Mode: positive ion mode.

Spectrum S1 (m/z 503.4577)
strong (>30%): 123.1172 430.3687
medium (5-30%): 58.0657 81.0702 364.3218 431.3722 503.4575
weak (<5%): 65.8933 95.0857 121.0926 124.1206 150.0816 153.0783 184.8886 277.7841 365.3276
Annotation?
Ion C32H59N2O2+; neutral C32H58N2O2, RDBE 5; structure open. tR 431 s.
Fragment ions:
- 58.0657: C3H8N+
- 81.0702: C6H9+
- 95.0857: C7H11+
- 123.1172: C9H15+
- 364.3218: C23H42NO2+
- 430.3687: C28H48NO2+
- 503.4575: precursor

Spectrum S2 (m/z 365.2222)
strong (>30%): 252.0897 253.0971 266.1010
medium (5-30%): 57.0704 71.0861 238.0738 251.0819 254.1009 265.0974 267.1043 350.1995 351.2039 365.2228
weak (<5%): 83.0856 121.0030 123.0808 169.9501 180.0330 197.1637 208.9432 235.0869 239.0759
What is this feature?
Ion C23H29N2O2+, likely [M+H]+ of C23H28N2O2; structure open. Estimated probability 0.96. tR 454 s.
Fragment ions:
- 57.0704: C4H9+
- 71.0861: C5H11+
- 251.0819: C15H11N2O2+
- 252.0897: C15H12N2O2+•
- 253.0971: C15H13N2O2+
- 265.0974: C16H13N2O2+
- 365.2228: precursor
Candidates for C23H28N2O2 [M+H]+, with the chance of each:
- 1-(methylamino)-4-(octylamino)anthracene-9,10-dione, CCCCCCCCNc1ccc(NC)c2c1C(=O)c1ccccc1C2=O, p=0.47
- 1-(2-ethylhexylamino)-4-(methylamino)anthracene-9,10-dione, CCCCC(CC)CNc1ccc(NC)c2c1C(=O)c1ccccc1C2=O, p=0.18
- none of these, p=0.35

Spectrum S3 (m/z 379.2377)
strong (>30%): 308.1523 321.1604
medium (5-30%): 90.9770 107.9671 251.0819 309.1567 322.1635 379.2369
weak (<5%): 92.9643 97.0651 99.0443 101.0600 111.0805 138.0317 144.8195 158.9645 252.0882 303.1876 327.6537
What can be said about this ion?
Ion C24H31N2O2+, likely [M+H]+ of C24H30N2O2; structure open. Estimated probability 0.98. tR 471 s.
Fragment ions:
- 97.0651: C6H9O+
- 251.0819: C15H11N2O2+
- 308.1523: C19H20N2O2+•
- 321.1604: C20H21N2O2+
- 379.2369: precursor
Candidates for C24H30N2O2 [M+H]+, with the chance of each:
- 1,4-bis(pentylamino)anthracene-9,10-dione, CCCCCNc1ccc(NCCCCC)c2c1C(=O)c1ccccc1C2=O, p=0.48
- 1,4-bis(3-methylbutylamino)anthracene-9,10-dione, CC(C)CCNc1ccc(NCCC(C)C)c2c1C(=O)c1ccccc1C2=O, p=0.05
- 1,4-bis(2-methylbutylamino)anthracene-9,10-dione, CCC(C)CNc1ccc(NCC(C)CC)c2c1C(=O)c1ccccc1C2=O, p=0.04
- 1,5-bis(pentylamino)anthracene-9,10-dione, CCCCCNc1cccc2c1C(=O)c1cccc(NCCCCC)c1C2=O, p=0.03
- none of these, p=0.40

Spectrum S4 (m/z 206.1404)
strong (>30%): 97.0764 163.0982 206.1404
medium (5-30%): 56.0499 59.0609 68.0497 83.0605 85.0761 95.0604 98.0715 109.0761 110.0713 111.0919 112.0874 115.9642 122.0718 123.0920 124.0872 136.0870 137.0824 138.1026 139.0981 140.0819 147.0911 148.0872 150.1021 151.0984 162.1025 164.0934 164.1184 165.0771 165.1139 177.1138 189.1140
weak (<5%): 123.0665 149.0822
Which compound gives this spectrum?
The ion is C10H16N5+. Estimated probability 0.94. tR 658 s.
Fragment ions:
- 56.0499: C3H6N+
- 59.0609: C2H7N2+
- 68.0497: C4H6N+
- 83.0605: C4H7N2+
- 85.0761: C4H9N2+
- 95.0604: C5H7N2+
- 97.0764: C5H9N2+
- 98.0715: C4H8N3+
- 109.0761: C6H9N2+
- 110.0713: C5H8N3+
- 111.0919: C6H11N2+
- 112.0874: C5H10N3+
- 122.0718: C6H8N3+
- 124.0872: C6H10N3+
- 136.0870: C7H10N3+
- 137.0824: C6H9N4+
- 138.1026: C7H12N3+
- 139.0981: C6H11N4+
- 148.0872: C8H10N3+
- 149.0822: C7H9N4+
- 150.1021: C8H12N3+
- 151.0984: C7H11N4+
- 162.1025: C9H12N3+
- 163.0982: C8H11N4+
- 164.0934: C7H10N5+
- 164.1184: C9H14N3+
- 165.1139: C8H13N4+
- 189.1140: C10H13N4+
- 206.1404: precursor

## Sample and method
Source: Homo sapiens
MS platform: Q Exactive
Study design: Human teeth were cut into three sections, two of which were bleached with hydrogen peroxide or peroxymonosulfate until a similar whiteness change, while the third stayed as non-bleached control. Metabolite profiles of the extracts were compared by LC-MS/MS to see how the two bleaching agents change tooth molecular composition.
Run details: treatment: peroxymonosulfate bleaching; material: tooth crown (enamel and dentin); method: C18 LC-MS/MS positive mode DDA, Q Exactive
Study: phase 3 300 human teeth samples
